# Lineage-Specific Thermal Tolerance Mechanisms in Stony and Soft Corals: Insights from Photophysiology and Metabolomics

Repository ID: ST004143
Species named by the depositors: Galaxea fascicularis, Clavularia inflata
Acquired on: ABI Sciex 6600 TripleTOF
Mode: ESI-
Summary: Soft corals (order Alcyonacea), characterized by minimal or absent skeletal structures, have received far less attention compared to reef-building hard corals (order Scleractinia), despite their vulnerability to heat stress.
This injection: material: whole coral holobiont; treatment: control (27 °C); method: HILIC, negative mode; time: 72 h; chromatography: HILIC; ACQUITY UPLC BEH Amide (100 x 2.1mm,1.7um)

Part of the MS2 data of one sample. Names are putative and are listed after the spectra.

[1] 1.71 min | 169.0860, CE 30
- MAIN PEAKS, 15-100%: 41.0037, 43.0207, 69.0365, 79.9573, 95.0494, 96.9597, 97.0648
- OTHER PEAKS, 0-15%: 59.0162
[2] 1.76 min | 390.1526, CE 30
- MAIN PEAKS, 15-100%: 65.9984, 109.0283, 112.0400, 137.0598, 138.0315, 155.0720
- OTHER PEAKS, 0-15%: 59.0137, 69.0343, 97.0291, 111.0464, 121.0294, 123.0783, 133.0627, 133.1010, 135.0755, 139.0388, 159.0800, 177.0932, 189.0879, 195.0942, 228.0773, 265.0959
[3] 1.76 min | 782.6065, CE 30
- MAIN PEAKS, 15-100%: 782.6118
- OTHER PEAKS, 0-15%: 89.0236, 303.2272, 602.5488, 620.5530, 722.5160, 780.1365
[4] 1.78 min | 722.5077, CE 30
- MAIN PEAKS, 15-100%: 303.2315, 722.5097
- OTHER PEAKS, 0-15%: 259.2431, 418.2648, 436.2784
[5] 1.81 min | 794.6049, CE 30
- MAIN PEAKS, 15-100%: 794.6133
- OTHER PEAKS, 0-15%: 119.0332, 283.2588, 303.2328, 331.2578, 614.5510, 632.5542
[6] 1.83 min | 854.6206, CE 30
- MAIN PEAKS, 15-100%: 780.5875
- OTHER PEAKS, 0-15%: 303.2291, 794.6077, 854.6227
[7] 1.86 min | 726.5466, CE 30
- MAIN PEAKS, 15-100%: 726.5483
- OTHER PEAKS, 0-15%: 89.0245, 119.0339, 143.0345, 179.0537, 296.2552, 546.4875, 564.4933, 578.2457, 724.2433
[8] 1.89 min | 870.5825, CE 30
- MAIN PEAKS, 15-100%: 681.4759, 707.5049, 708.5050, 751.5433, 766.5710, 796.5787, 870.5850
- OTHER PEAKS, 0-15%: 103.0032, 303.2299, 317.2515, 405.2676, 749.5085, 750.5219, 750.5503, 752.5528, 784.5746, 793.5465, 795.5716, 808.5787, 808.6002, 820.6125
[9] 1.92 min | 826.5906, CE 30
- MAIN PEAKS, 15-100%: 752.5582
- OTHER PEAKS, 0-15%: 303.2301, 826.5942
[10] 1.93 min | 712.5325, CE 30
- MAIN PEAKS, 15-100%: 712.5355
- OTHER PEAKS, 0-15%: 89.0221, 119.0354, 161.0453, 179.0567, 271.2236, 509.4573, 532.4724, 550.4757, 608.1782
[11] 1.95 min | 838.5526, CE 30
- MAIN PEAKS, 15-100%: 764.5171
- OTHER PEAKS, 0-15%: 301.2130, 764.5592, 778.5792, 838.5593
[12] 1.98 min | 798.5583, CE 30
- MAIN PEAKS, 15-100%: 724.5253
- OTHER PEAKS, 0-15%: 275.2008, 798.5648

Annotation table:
1 (169.0860): Composition C9H13O3-; not identified further. Confidence 1.00.
Peaks: 41.0037 C2HO-; 43.0207 C2H3O-; 95.0494 C6H7O-; 97.0648 C6H9O-
2 (390.1526): Ion C20H24NO7-, likely [M-H]- of C20H25NO7; structure open. Confidence 0.91.
Peaks: 59.0137 C2H3O2-; 65.9984 C3NO-; 69.0343 C4H5O-; 97.0291 C5H5O2-; 109.0283 C6H5O2-; 111.0464 C6H7O2-; 112.0400 C5H6NO2-; 121.0294 C7H5O2-; 133.1010 C10H13-; 137.0598 C8H9O2-; 139.0388 C7H7O3-; 155.0720 C8H11O3-; 159.0800 C11H11O-; 177.0932 C11H13O2-
3 (782.6065): Ion C45H84NO9-, likely [M-H]- of C45H85NO9; structure open. Likely class: Sphingolipids.
Peaks: 89.0236 C3H5O3-; 602.5488 C39H72NO3-; 782.6118 C45H84NO9- precursor
4 (722.5077): Ion C41H73NO7P-, likely [M-H]- of C41H74NO7P; structure open. Likely class: Glycerophospholipids. Confidence 0.99.
Peaks: 303.2315 C20H31O2-; 436.2784 C21H43NO6P-; 722.5097 C41H73NO7P- precursor
5 (794.6049): [M-H]- of HexCer 40:3;O3, C46H85NO9. Confidence 0.91.
Peaks: 119.0332 C4H7O4-; 303.2328 C20H31O2-; 614.5510 C40H72NO3-; 794.6133 C46H84NO9- precursor
6 (854.6206): Composition C48H89NO9P-; not identified further. Likely class: Glycerophospholipids. Confidence 0.94.
Peaks: 780.5875 C45H83NO7P-; 794.6077 C46H85NO7P-; 854.6227 C48H89NO9P- precursor
7 (726.5466): Composition C41H76NO9-; not identified further. Likely class: Sphingolipids. Confidence 1.00.
Peaks: 89.0245 C3H5O3-; 119.0339 C4H7O4-; 179.0537 C6H11O6-; 546.4875 C35H64NO3-; 564.4933 C35H66NO4-; 726.5483 C41H76NO9- precursor
8 (870.5825): Composition C47H85NO11P-; not identified further. This ion alone may not settle the call.
Peaks: 103.0032 C3H3O4-; 303.2299 C20H31O2-; 681.4759 C35H70O10P-; 749.5085 C43H74O8P-; 766.5710 C44H81NO7P-; 796.5787 C45H83NO8P-; 808.5787 C46H83NO8P-; 870.5850 C47H85NO11P- precursor
9 (826.5906): Ion C46H85NO9P-, likely [M+CH3COO]- of C44H82NO7P; structure open. Likely class: Glycerophospholipids.
Peaks: 303.2301 C20H31O2-; 826.5942 C46H85NO9P- precursor
10 (712.5325): Composition C40H74NO9-; not identified further. Likely class: Sphingolipids.
Peaks: 119.0354 C4H7O4-; 161.0453 C6H9O5-; 179.0567 C6H11O6-; 509.4573 C32H61O4-; 532.4724 C34H62NO3-; 712.5355 C40H74NO9- precursor
11 (838.5526): Composition C44H82NNaO10P-; not identified further. This ion alone may not settle the call.
12 (798.5583): Composition C44H81NO9P-; not identified further. Likely class: Glycerophospholipids.
Peaks: 724.5253 C41H75NO7P-; 798.5648 C44H81NO9P- precursor
